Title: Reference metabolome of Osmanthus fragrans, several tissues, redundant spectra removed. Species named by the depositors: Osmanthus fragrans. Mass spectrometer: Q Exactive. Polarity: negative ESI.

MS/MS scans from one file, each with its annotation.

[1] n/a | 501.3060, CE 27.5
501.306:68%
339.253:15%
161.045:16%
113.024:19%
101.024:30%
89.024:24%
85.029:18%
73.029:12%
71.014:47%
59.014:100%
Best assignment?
Composition C26H45O9-; not identified further.
Assigned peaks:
59.014: C2H3O2-
71.014: C3H3O2-
73.029: C3H5O2-
85.029: C4H5O2-
89.024: C3H5O3-
101.024: C4H5O3-
113.024: C5H5O3-
161.045: C6H9O5-
501.306: C26H45O9- (precursor)

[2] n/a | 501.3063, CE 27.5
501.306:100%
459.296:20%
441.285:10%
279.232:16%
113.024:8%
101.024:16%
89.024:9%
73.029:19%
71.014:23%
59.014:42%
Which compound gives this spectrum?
Composition C26H45O9-; not identified further.
Assigned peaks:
59.014: C2H3O2-
71.014: C3H3O2-
73.029: C3H5O2-
89.024: C3H5O3-
101.024: C4H5O3-
113.024: C5H5O3-
501.306: C26H45O9- (precursor)

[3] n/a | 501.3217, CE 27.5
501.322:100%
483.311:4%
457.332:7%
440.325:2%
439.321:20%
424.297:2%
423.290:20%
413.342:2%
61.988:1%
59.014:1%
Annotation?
Composition C30H45O6-; not identified further.
Assigned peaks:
59.014: C2H3O2-
413.342: C28H45O2- (loss of C2O4)
423.290: C28H39O3- (loss of C2H6O3)
457.332: C29H45O4- (loss of CO2)
501.322: C30H45O6- (precursor)

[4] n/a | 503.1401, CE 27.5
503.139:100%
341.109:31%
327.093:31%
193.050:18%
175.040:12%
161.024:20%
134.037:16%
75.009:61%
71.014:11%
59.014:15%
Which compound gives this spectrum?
Composition C21H27O14-; not identified further.
Assigned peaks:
59.014: C2H3O2-
71.014: C3H3O2-
75.009: C2H3O3-
134.037: C8H6O2-•
161.024: C9H5O3-
175.040: C10H7O3-
193.050: C10H9O4-
341.109: C12H21O11- (loss of C9H6O3)
503.139: C21H27O14- (precursor)

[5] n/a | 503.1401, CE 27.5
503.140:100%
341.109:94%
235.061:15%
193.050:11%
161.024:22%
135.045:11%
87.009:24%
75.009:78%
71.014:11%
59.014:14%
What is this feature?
Composition C21H27O14-; not identified further.
Assigned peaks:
59.014: C2H3O2-
71.014: C3H3O2-
75.009: C2H3O3-
87.009: C3H3O3-
135.045: C8H7O2-
161.024: C9H5O3-
193.050: C10H9O4-
235.061: C12H11O5-
341.109: C12H21O11- (loss of C9H6O3)
503.140: C21H27O14- (precursor)
